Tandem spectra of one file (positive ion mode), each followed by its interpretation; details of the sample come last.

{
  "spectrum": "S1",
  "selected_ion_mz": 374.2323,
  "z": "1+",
  "data": [[315.195,18],[297.184,26,"C20H25O2+ (C2H7NO2 lost)"],[270.193,22],[269.189,100,"C19H25O+ (C3H7NO3 lost)"],[227.143,20,"C16H19O+ (C6H13NO3 lost)"],[189.127,30,"C13H17O+ (C9H15NO3 lost)"],[175.111,35,"C12H15O+ (C10H17NO3 lost)"],[161.059,17,"C10H9O2+"],[149.096,12,"C10H13O+"],[74.097,9]]
}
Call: Ion C22H32NO4+, likely [M+NH4]+ of C22H28O4; structure open. Elutes at 378 s.

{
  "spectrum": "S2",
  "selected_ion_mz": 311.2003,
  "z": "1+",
  "data": [[311.200,54,"C21H27O2+ precursor"],[267.174,15,"C19H23O+ (C2H4O lost)"],[252.182,15],[251.179,66,"C19H23+ (C2H4O2 lost)"],[237.159,24],[236.156,100,"C18H20+•"],[209.132,19,"C16H17+ (C5H10O2 lost)"],[195.117,22,"C15H15+ (C6H12O2 lost)"],[145.101,90],[107.086,18,"C8H11+"]]
}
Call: Ion formula C21H27O2+; adduct and structure open. Elutes at 371 s.
Candidates, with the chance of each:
- Methyl 7,15-dihydroxydehydroabietate, COC(=O)C1(C)CCCC2(C)c3ccc(C(C)(C)O)cc3C(O)CC12 as [M+H-2H2O]+ 0.14
- COC(=O)C1(C)CCCC2(C)C1=CC(O)c1cc(C(C)C)ccc12 as [M+H-H2O]+ 0.14
- none of these 0.72

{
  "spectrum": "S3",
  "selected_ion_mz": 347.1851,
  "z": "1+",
  "data": [[347.183,20,"C20H27O5+ precursor"],[285.185,27,"C19H25O2+ (CH2O3 lost)"],[259.133,40,"C16H19O3+ (C4H8O2 lost)"],[179.070,39,"C10H11O3+ (C10H16O2 lost)"],[167.106,54,"C10H15O2+ (C10H12O3 lost)"],[121.101,27],[109.101,21,"C8H13+"],[107.086,100,"C8H11+"],[95.086,20,"C7H11+"],[74.097,25]]
}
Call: Ion formula C20H27O5+; adduct and structure open. Elutes at 378 s.

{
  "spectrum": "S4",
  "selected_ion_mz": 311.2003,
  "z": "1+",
  "data": [[311.200,56,"C21H27O2+ precursor"],[267.174,45,"C19H23O+ (C2H4O lost)"],[253.195,35,"C19H25+ (C2H2O2 lost)"],[251.179,60,"C19H23+ (C2H4O2 lost)"],[237.160,28],[236.156,100,"C18H20+•"],[209.132,29,"C16H17+ (C5H10O2 lost)"],[145.101,94],[109.102,25,"C8H13+"],[74.097,28]]
}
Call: Ion formula C21H27O2+; adduct and structure open. Elutes at 377 s.
Candidates, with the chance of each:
- Methyl 7,15-dihydroxydehydroabietate, COC(=O)C1(C)CCCC2(C)c3ccc(C(C)(C)O)cc3C(O)CC12 as [M+H-2H2O]+ 0.13
- COC(=O)C1(C)CCCC2(C)C1=CC(O)c1cc(C(C)C)ccc12 as [M+H-H2O]+ 0.13
- none of these 0.74

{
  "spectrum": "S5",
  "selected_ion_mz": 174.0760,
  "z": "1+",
  "data": [[174.076,55,"C7H12NO4+ precursor"],[158.081,22],[148.097,55],[146.081,46,"C6H12NO3+ (CO lost)"],[145.028,22],[132.080,34],[128.071,23,"C6H10NO2+ (CH2O2 lost)"],[119.086,17],[104.071,32,"C4H10NO2+ (C3H2O2 lost)"],[57.034,100,"C3H5O+ (C4H7NO3 lost)"]]
}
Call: Ion formula C7H12NO4+; adduct and structure open. Elutes at 370 s.

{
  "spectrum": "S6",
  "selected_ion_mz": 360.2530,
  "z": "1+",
  "data": [[360.253,21,"C22H34NO3+ precursor"],[302.219,24],[301.216,100,"C20H29O2+ (C2H5NO lost)"],[255.210,71,"C19H27+ (C3H7NO3 lost)"],[199.148,21,"C15H19+ (C7H15NO3 lost)"],[193.122,55,"C12H17O2+ (C10H17NO lost)"],[173.132,34],[147.117,36],[133.101,36],[60.045,28,"C2H6NO+"]]
}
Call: Ion C22H34NO3+, likely [M+H]+ of C22H33NO3; structure open. Likely class: Prenol lipids. Elutes at 375 s.

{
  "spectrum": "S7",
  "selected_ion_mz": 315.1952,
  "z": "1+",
  "data": [[297.184,20,"C20H25O2+ (H2O lost)"],[271.169,16,"C18H23O2+ (C2H4O lost)"],[270.193,23],[269.189,100,"C19H25O+ (CH2O2 lost)"],[227.143,29,"C16H19O+ (C4H8O2 lost)"],[189.127,35,"C13H17O+ (C7H10O2 lost)"],[187.075,38,"C12H11O2+ (C8H16O lost)"],[175.112,47,"C12H15O+ (C8H12O2 lost)"],[149.096,33,"C10H13O+ (C10H14O2 lost)"],[107.086,16,"C8H11+"]]
}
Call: Ion formula C20H27O3+; adduct and structure open. Elutes at 379 s.

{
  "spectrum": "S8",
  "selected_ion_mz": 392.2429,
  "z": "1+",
  "data": [[358.237,5],[313.234,6],[312.232,26,"C21H30NO+ (CH4O4 lost)"],[299.199,6],[254.197,7],[253.195,33,"C19H25+ (C3H9NO5 lost)"],[211.148,7,"C16H19+ (C6H15NO5 lost)"],[197.132,8,"C15H17+ (C7H17NO5 lost)"],[74.097,100,"C4H12N+"],[57.071,12,"C4H9+"]]
}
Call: Ion formula C22H34NO5+; adduct and structure open. Elutes at 382 s.

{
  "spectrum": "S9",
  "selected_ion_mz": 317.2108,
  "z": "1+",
  "data": [[317.211,65,"C20H29O3+ precursor"],[271.204,39],[253.195,23,"C19H25+ (CH2O2 + H2O lost)"],[153.091,76,"C9H13O2+ (C11H16O lost)"],[149.096,27,"C10H13O+ (C10H16O2 lost)"],[149.060,100,"C9H9O2+ (C11H20O lost)"],[139.112,35,"C9H15O+ (C11H14O2 lost)"],[123.117,22,"C9H15+ (C11H14O3 lost)"],[109.101,27,"C8H13+"],[107.086,23,"C8H11+"]]
}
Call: Ion C20H29O3+, likely [M+H]+ of C20H28O3; structure open. Elutes at 374 s.

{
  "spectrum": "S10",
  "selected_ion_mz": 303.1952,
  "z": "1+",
  "data": [[303.195,72,"C19H27O3+ precursor"],[243.174,100,"C17H23O+ (C2H4O2 lost)"],[225.164,55,"C17H21+ (C2H6O3 lost)"],[173.132,83],[161.096,48,"C11H13O+ (C8H14O2 lost)"],[147.117,50],[137.096,72,"C9H13O+ (C10H14O2 lost)"],[109.101,49,"C8H13+ (C11H14O3 lost)"],[107.086,56,"C8H11+ (C11H16O3 lost)"],[95.086,70,"C7H11+"]]
}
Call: Ion formula C19H27O3+; adduct and structure open. Elutes at 382 s.

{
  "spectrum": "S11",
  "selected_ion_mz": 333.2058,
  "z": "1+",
  "data": [[333.206,100,"C20H29O4+ precursor"],[315.196,77,"C20H27O3+ (H2O lost)"],[287.200,62,"C19H27O2+ (CH2O2 lost)"],[271.204,43],[269.190,69,"C19H25O+ (CH2O2 + H2O lost)"],[121.101,41],[109.101,51,"C8H13+"],[107.086,53,"C8H11+"],[95.086,41,"C7H11+"],[81.070,37,"C6H9+"]]
}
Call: Ion formula C20H29O4+; adduct and structure open. Elutes at 367 s.

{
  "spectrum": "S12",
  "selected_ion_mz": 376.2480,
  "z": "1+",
  "data": [[317.211,65,"C20H29O3+ (C2H5NO lost)"],[299.200,25,"C20H27O2+ (C2H7NO2 lost)"],[272.208,20],[271.205,100,"C19H27O+ (C3H7NO3 lost)"],[253.195,48,"C19H25+ (C3H9NO4 lost)"],[211.148,32,"C16H19+ (C6H15NO4 lost)"],[197.133,21,"C15H17+ (C7H17NO4 lost)"],[149.096,20,"C10H13O+"],[74.097,59,"C4H12N+"],[60.045,46,"C2H6NO+"]]
}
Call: Ion formula C22H34NO4+; adduct and structure open. Likely class: Prenol lipids. Elutes at 370 s.

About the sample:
Source given for the study: environmental samples
Acquired on: Q Exactive HF
Preparation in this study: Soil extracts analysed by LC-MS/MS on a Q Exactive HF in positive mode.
Run details: method: positive mode LC-MS/MS, Q Exactive HF; material: forest soil; setting: forest
Data set: Tuebingen Forest Soil Meta-Metabolome
Accession: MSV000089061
